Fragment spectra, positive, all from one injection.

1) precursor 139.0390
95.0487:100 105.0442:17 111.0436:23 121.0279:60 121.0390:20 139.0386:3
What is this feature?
The ion is C7H7O3+. Estimated probability 1.00. It comes off at 3.3 min.
Fragment ions: 95.0487 C6H7O+ loss of CO2; 111.0436 C6H7O2+ loss of CO; 121.0279 C7H5O2+ loss of H2O; 139.0386 precursor

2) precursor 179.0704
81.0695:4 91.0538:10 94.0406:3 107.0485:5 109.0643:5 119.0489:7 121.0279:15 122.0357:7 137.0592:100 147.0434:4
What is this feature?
The ion is C10H11O3+. May be an in-source fragment. Estimated probability 1.00. It comes off at 3.6 min.
Fragment ions: 81.0695 C6H9+ loss of C4H2O3; 91.0538 C7H7+ loss of C3H4O3; 107.0485 C7H7O+ loss of C3H4O2; 109.0643 C7H9O+ loss of C3H2O2; 119.0489 C8H7O+ loss of C2H4O2; 121.0279 C7H5O2+ loss of C3H6O; 137.0592 C8H9O2+ loss of C2H2O

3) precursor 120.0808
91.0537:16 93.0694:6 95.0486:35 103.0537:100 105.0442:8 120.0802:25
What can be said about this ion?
The ion is C8H10N+. Estimated probability 1.00. It comes off at 3.7 min.
Fragment ions: 91.0537 C7H7+ loss of CH3N; 93.0694 C7H9+ loss of HCN; 103.0537 C8H7+ loss of NH3; 120.0802 precursor

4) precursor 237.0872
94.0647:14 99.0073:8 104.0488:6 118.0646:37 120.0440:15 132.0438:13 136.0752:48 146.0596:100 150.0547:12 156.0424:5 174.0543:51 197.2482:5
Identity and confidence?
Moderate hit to Formylkynurenine, NC(CC(=O)c1ccccc1NC=O)C(=O)O; C11H12N2O4 as [M+H]+. The formula is firmer than the structure. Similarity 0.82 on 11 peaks. It comes off at 3.7 min.
Fragment ions: 94.0647 C6H8N+; 99.0073 C4H3O3+; 104.0488 C7H6N+; 118.0646 C8H8N+; 120.0440 C7H6NO+; 132.0438 C8H6NO+; 136.0752 C8H10NO+; 146.0596 C9H8NO+ loss of C2H5NO3; 150.0547 C8H8NO2+ loss of C3H5NO2; 174.0543 C10H8NO2+ loss of CH5NO2

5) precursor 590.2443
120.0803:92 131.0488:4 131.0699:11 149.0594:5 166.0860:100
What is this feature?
The ion is C26H40NO14+. Likely class: Carboxylic acids and derivatives. Estimated probability 0.99. It comes off at 3.7 min.
Fragment ions: 120.0803 C8H10N+; 131.0699 C6H11O3+; 149.0594 C9H9O2+; 166.0860 C9H12NO2+

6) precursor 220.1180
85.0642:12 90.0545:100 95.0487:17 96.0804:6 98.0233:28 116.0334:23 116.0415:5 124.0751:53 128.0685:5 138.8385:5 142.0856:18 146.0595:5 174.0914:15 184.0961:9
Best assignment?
C9H17NO5, seen as [M+H]+. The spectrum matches pantothenic acid, C(CNC(=O)C(O)C(C)(C)CO)C(=O)O (MSI level 2). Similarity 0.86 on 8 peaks. It comes off at 3.7 min.
Fragment ions: 85.0642 C5H9O+; 90.0545 C3H8NO2+; 95.0487 C6H7O+; 98.0233 C4H4NO2+; 116.0334 C4H6NO3+ (*C(=O)NCCC(=O)O); 124.0751 C7H10NO+ loss of C2H8O4; 142.0856 C7H12NO2+ loss of C2H6O3; 184.0961 C9H14NO3+ loss of 2 H2O

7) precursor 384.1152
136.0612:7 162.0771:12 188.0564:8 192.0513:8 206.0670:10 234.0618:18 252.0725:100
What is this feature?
Neutral formula C14H17N5O8 ([M+H]+); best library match S-N6-succinyladenosine, SMILES n1(C2OC(CO)C(O)C2O)cnc2c(NC(CC(=O)O)C(=O)O)ncnc21. A positional isomer or stereoisomer could give the same spectrum. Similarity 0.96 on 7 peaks. It comes off at 3.7 min.
Fragment ions: 136.0612 C5H6N5+ protonated adenine; 162.0771 C7H8N5+; 188.0564 C8H6N5O+; 192.0513 C7H6N5O2+; 206.0670 C8H8N5O2+; 234.0618 C9H8N5O3+; 252.0725 C9H10N5O4+ (*n1cnc2c(NC(CC(=O)O)C(=O)O)ncnc21)

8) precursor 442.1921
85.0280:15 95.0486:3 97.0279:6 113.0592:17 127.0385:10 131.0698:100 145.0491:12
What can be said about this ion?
C17H32NO12+; most likely C17H28O12 as [M+NH4]+. No structure assigned. Estimated probability 0.99. It comes off at 3.8 min.
Fragment ions: 85.0280 C4H5O2+; 97.0279 C5H5O2+; 113.0592 C6H9O2+; 127.0385 C6H7O3+; 131.0698 C6H11O3+; 145.0491 C6H9O4+

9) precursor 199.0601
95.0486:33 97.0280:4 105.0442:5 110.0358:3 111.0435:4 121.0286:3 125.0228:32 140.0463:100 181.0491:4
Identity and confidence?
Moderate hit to Syringic acid, Oc1c(OC)cc(C(=O)O)cc1OC; C9H10O5 as [M+H]+. The formula is firmer than the structure. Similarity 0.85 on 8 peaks. It comes off at 4.6 min.
Fragment ions: 95.0486 C6H7O+; 97.0280 C5H5O2+; 111.0435 C6H7O2+ loss of C3H4O3; 121.0286 C7H5O2+ loss of C2H6O3; 125.0228 C6H5O3+ loss of C3H6O2; 140.0463 C7H8O3+•; 181.0491 C9H9O4+ loss of H2O

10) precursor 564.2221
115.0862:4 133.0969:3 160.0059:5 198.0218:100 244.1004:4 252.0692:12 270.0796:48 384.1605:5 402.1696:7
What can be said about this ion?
No confident match or formula. It comes off at 4.9 min.

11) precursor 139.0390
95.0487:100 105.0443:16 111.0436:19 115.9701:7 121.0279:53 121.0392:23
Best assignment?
The ion is C7H7O3+. May be an in-source fragment. Estimated probability 1.00. It comes off at 4.9 min.
Fragment ions: 95.0487 C6H7O+ loss of CO2; 111.0436 C6H7O2+ loss of CO; 121.0279 C7H5O2+ loss of H2O

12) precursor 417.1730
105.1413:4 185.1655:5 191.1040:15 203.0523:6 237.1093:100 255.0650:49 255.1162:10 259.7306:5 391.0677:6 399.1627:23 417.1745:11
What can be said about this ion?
No confident match or formula. It comes off at 5.7 min.

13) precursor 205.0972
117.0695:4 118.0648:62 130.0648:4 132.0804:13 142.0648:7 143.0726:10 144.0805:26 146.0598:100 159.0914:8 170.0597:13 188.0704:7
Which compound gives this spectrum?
[M+H]+ of Tryptophan (C11H12N2O2); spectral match. NC(Cc1c[nH]c2ccccc12)C(=O)O. It comes off at 5.7 min.
Fragment ions: 117.0695 C9H9+ loss of C2H4N2O2; 118.0648 C8H8N+ (*c1c[nH]c2ccccc12); 130.0648 C9H8N+ indolylmethyl (quinolinium); 132.0804 C9H10N+ (*Cc1c[nH]c2ccccc12); 142.0648 C10H8N+ loss of CH5NO2; 143.0726 C10H9N+•; 144.0805 C10H10N+ loss of CH3NO2; 146.0598 C9H8NO+ loss of C2H5NO; 159.0914 C10H11N2+ tryptophan immonium; 170.0597 C11H8NO+ loss of H2O + NH3; 188.0704 C11H10NO2+ loss of NH3

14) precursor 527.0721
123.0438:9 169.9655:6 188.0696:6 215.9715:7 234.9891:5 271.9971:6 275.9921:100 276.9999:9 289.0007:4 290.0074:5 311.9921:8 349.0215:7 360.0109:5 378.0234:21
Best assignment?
Unassigned. It comes off at 5.8 min.

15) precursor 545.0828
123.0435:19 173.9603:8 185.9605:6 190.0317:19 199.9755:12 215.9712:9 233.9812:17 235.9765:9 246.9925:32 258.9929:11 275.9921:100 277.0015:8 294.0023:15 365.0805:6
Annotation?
No annotation. It comes off at 5.8 min.

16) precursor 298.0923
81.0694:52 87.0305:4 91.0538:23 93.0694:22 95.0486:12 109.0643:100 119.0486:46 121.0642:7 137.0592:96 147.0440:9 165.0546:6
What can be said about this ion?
The ion is C13H16NO7+. Estimated probability 0.99. It comes off at 5.9 min.
Fragment ions: 81.0694 C6H9+; 91.0538 C7H7+; 93.0694 C7H9+; 95.0486 C6H7O+; 109.0643 C7H9O+; 119.0486 C8H7O+; 121.0642 C8H9O+; 137.0592 C8H9O2+; 147.0440 C9H7O2+; 165.0546 C9H9O3+

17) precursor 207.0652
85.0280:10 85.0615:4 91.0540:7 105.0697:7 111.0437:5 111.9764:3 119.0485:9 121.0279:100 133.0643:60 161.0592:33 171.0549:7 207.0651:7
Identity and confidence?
The ion is C11H11O4+. Estimated probability 1.00. It comes off at 6.5 min.
Fragment ions: 85.0280 C4H5O2+; 91.0540 C7H7+; 105.0697 C8H9+; 111.0437 C6H7O2+ loss of C5H4O2; 119.0485 C8H7O+ loss of C3H4O3; 121.0279 C7H5O2+ loss of C4H6O2; 133.0643 C9H9O+ loss of C2H2O3; 161.0592 C10H9O2+ loss of CH2O2; 207.0651 precursor

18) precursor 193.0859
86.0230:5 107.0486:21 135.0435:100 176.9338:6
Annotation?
C11H13O3+; most likely C11H12O3 as [M+H]+. No structure assigned. Estimated probability 0.92. It comes off at 6.6 min.
Possible structures for C11H12O3 [M+H]+ (probability): Piperonyl acetone, CC(=O)CCc1ccc2c(c1)OCO2 (0.26); Helional, CC(C=O)Cc1ccc2c(c1)OCO2 (0.06); something else (0.68)
Fragment ions: 107.0486 C7H7O+ loss of C4H6O2; 135.0435 C8H7O2+ loss of C3H6O

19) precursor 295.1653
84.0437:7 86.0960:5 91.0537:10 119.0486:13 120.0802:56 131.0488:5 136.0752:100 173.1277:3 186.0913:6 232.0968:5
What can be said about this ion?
Level 3: C15H22N2O4 | [M+H]+ | H-Tyr-Leu-OH or isomer | CC(C)CC(NC(=O)C(N)Cc1ccc(O)cc1)C(=O)O. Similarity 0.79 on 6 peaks. It comes off at 6.8 min.
Fragment ions: 84.0437 C4H6NO+; 86.0960 C5H12N+; 91.0537 C7H7+; 119.0486 C8H7O+; 120.0802 C8H10N+; 136.0752 C8H10NO+

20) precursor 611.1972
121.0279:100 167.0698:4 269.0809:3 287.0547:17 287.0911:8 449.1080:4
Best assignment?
The ion is C28H35O15+. Estimated probability 0.98. It comes off at 7.1 min.
Fragment ions: 121.0279 C7H5O2+; 167.0698 C9H11O3+; 287.0547 C15H11O6+; 287.0911 C16H15O5+

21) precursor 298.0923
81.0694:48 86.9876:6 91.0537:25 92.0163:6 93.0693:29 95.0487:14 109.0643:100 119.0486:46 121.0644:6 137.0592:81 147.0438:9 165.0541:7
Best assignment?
The ion is C13H16NO7+. Estimated probability 0.99. It comes off at 7.1 min.
Fragment ions: 81.0694 C6H9+; 91.0537 C7H7+; 93.0693 C7H9+; 95.0487 C6H7O+; 109.0643 C7H9O+; 119.0486 C8H7O+; 121.0644 C8H9O+; 137.0592 C8H9O2+; 147.0438 C9H7O2+; 165.0541 C9H9O3+

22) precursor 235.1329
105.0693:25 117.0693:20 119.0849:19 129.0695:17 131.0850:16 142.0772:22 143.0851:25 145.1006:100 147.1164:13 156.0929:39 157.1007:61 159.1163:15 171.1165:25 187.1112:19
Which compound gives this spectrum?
C14H19O3+; most likely C14H18O3 as [M+H]+. No structure assigned. Estimated probability 0.76. It comes off at 7.2 min.
Possible structures for C14H18O3 [M+H]+ (probability): Pterosin G, Cc1cc2c(c(C)c1CCO)C(=O)C(CO)C2 (0.07); CC1=CC2CC(C)(C)C(O)C2C2=C1COC2=O (0.04); something else (0.89)
Fragment ions: 105.0693 C8H9+; 117.0693 C9H9+; 119.0849 C9H11+; 129.0695 C10H9+; 131.0850 C10H11+; 142.0772 C11H10+•; 143.0851 C11H11+ loss of C3H8O3; 145.1006 C11H13+ loss of C3H6O3; 147.1164 C11H15+ loss of C3H4O3; 156.0929 C12H12+•; 157.1007 C12H13+ loss of C2H6O3; 159.1163 C12H15+ loss of C2H4O3; 171.1165 C13H15+ loss of CH2O2 + H2O; 187.1112 C13H15O+ loss of CH4O2

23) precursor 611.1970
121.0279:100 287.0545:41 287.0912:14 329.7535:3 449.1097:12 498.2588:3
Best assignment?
The ion is C28H35O15+. Estimated probability 0.98. It comes off at 7.8 min.
Fragment ions: 121.0279 C7H5O2+; 287.0545 C15H11O6+; 287.0912 C16H15O5+

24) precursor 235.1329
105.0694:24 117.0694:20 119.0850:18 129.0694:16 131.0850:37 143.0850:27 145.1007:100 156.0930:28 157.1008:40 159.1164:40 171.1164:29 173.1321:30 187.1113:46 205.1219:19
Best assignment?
C14H19O3+; most likely C14H18O3 as [M+H]+. No structure assigned. Estimated probability 0.76. It comes off at 7.8 min.
Possible structures for C14H18O3 [M+H]+ (probability): Pterosin G, Cc1cc2c(c(C)c1CCO)C(=O)C(CO)C2 (0.11); CC1=CC2CC(C)(C)C(O)C2C2=C1COC2=O (0.04); something else (0.85)
Fragment ions: 105.0694 C8H9+; 117.0694 C9H9+; 119.0850 C9H11+; 129.0694 C10H9+; 131.0850 C10H11+; 143.0850 C11H11+ loss of C3H8O3; 145.1007 C11H13+ loss of C3H6O3; 156.0930 C12H12+•; 157.1008 C12H13+ loss of C2H6O3; 159.1164 C12H15+ loss of C2H4O3; 171.1164 C13H15+ loss of CH2O2 + H2O; 173.1321 C13H17+ loss of CH2O3; 187.1113 C13H15O+ loss of CH4O2; 205.1219 C13H17O2+ loss of CH2O

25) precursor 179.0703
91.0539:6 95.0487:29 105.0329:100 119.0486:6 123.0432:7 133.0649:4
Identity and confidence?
The ion is C10H11O3+. Estimated probability 1.00. It comes off at 7.9 min.
Fragment ions: 91.0539 C7H7+ loss of C3H4O3; 95.0487 C6H7O+ loss of C4H4O2; 105.0329 C7H5O+ loss of C3H6O2; 119.0486 C8H7O+ loss of C2H4O2; 123.0432 C7H7O2+ loss of C3H4O

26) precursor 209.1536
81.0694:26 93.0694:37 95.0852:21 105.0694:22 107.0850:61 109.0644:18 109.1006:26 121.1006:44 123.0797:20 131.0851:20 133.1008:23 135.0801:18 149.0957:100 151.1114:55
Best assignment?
The ion is C13H21O2+. Estimated probability 1.00. It comes off at 7.9 min.
Fragment ions: 81.0694 C6H9+; 93.0694 C7H9+; 95.0852 C7H11+; 105.0694 C8H9+; 107.0850 C8H11+; 109.0644 C7H9O+; 109.1006 C8H13+; 121.1006 C9H13+ loss of C4H8O2; 123.0797 C8H11O+ loss of C5H10O; 131.0851 C10H11+ loss of C3H10O2; 133.1008 C10H13+ loss of C3H8O2; 135.0801 C9H11O+ loss of C4H10O; 149.0957 C10H13O+ loss of C3H8O; 151.1114 C10H15O+ loss of C3H6O

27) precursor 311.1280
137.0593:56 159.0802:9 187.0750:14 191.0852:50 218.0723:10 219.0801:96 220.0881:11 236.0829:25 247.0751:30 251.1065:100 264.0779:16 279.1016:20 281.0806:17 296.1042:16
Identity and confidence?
The ion is C19H19O4+. Estimated probability 1.00. It comes off at 8.2 min.
Fragment ions: 137.0593 C8H9O2+; 159.0802 C11H11O+; 187.0750 C12H11O2+; 191.0852 C15H11+; 218.0723 C16H10O+•; 219.0801 C16H11O+ loss of C3H8O3; 220.0881 C16H12O+•; 236.0829 C16H12O2+•; 247.0751 C17H11O2+ loss of C2H8O2; 251.1065 C17H15O2+ loss of C2H4O2; 264.0779 C17H12O3+•; 281.0806 C17H13O4+ loss of C2H6; 296.1042 C18H16O4+•

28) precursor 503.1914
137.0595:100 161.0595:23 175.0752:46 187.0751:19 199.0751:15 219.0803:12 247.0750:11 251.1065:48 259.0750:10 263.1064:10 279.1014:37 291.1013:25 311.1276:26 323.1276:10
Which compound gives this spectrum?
Neutral formula C26H32O11 ([M+H-H2O]+); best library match Dehydrodiconiferyl alcohol 4-O-beta-D-glucopyranoside, SMILES COc1cc(C2Oc3c(OC)cc(C=CCO)cc3C2CO)ccc1OC1OC(CO)C(O)C(O)C1O. Isomers are not excluded. It comes off at 8.2 min.
Fragment ions: 137.0595 C8H9O2+; 161.0595 C10H9O2+; 175.0752 C11H11O2+; 187.0751 C12H11O2+; 199.0751 C13H11O2+; 219.0803 C16H11O+; 247.0750 C17H11O2+; 251.1065 C17H15O2+; 259.0750 C18H11O2+; 263.1064 C18H15O2+; 279.1014 C18H15O3+; 291.1013 C19H15O3+; 311.1276 C19H19O4+

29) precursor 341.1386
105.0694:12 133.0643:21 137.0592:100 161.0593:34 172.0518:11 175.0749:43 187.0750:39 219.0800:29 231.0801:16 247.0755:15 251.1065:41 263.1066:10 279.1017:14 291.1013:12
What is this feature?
The ion is C20H21O5+. Estimated probability 1.00. It comes off at 8.4 min.
Possible structures for C20H22O6 [M+H-H2O]+ (probability): Dehydrodiconiferyl alcohol, COc1cc(C2Oc3c(OC)cc(C=CCO)cc3C2CO)ccc1O (0.10); COc1cc(C2Oc3cc(C=CCO)cc(OC)c3C2CO)ccc1O (0.03); something else (0.87)
Fragment ions: 105.0694 C8H9+; 133.0643 C9H9O+; 137.0592 C8H9O2+; 161.0593 C10H9O2+; 172.0518 C11H8O2+•; 175.0749 C11H11O2+; 187.0750 C12H11O2+; 219.0800 C16H11O+; 231.0801 C17H11O+; 251.1065 C17H15O2+ loss of C3H6O3; 263.1066 C18H15O2+ loss of C2H6O3; 291.1013 C19H15O3+ loss of CH6O2

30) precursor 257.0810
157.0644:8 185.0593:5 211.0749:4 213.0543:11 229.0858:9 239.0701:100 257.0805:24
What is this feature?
The ion is C15H13O4+. Estimated probability 1.00. It comes off at 8.4 min.
Fragment ions: 157.0644 C11H9O+; 185.0593 C12H9O2+ loss of C3H4O2; 211.0749 C14H11O2+ loss of CH2O2; 213.0543 C13H9O3+ loss of C2H4O; 229.0858 C14H13O3+ loss of CO; 239.0701 C15H11O3+ loss of H2O; 257.0805 precursor

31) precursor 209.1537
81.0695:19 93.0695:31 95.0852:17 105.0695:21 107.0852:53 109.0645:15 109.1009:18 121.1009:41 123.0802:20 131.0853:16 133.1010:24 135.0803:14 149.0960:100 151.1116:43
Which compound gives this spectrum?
The ion is C13H21O2+. Estimated probability 1.00. It comes off at 8.6 min.
Fragment ions: 81.0695 C6H9+; 93.0695 C7H9+; 95.0852 C7H11+; 105.0695 C8H9+; 107.0852 C8H11+; 109.0645 C7H9O+; 109.1009 C8H13+; 121.1009 C9H13+ loss of C4H8O2; 123.0802 C8H11O+ loss of C5H10O; 131.0853 C10H11+ loss of C3H10O2; 133.1010 C10H13+ loss of C3H8O2; 135.0803 C9H11O+ loss of C4H10O; 149.0960 C10H13O+ loss of C3H8O; 151.1116 C10H15O+ loss of C3H6O

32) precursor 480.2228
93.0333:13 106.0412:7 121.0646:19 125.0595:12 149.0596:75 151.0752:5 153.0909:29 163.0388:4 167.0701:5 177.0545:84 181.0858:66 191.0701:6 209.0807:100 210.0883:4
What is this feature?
C24H34NO9+; most likely C24H30O9 as [M+NH4]+. No structure assigned. Estimated probability 0.97. It comes off at 8.6 min.
Fragment ions: 93.0333 C6H5O+; 121.0646 C8H9O+; 125.0595 C7H9O2+; 149.0596 C9H9O2+; 151.0752 C9H11O2+; 153.0909 C9H13O2+; 167.0701 C9H11O3+; 177.0545 C10H9O3+; 181.0858 C10H13O3+; 191.0701 C11H11O3+; 209.0807 C11H13O4+

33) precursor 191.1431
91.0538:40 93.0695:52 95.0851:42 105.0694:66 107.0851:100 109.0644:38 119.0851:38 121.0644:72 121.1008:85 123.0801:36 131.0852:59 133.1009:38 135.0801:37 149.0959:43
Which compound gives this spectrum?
The ion is C13H19O+. May be an in-source fragment. Estimated probability 1.00. It comes off at 8.7 min.
Fragment ions: 91.0538 C7H7+; 93.0695 C7H9+ loss of C6H10O; 95.0851 C7H11+ loss of C6H8O; 105.0694 C8H9+ loss of C5H10O; 107.0851 C8H11+ loss of C5H8O; 109.0644 C7H9O+ loss of C6H10; 119.0851 C9H11+ loss of C4H8O; 121.0644 C8H9O+ loss of C5H10; 121.1008 C9H13+ loss of C4H6O; 123.0801 C8H11O+ loss of C5H8; 131.0852 C10H11+ loss of C3H8O; 133.1009 C10H13+ loss of C3H6O; 135.0801 C9H11O+ loss of C4H8; 149.0959 C10H13O+ loss of C3H6

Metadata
Sample origin: Sorghum bicolor
Acquired on: Orbitrap Fusion
Strain: accession PI56
Method: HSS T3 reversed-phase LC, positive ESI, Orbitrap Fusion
Material: root
Data set: Sorghum Root Metabolomics
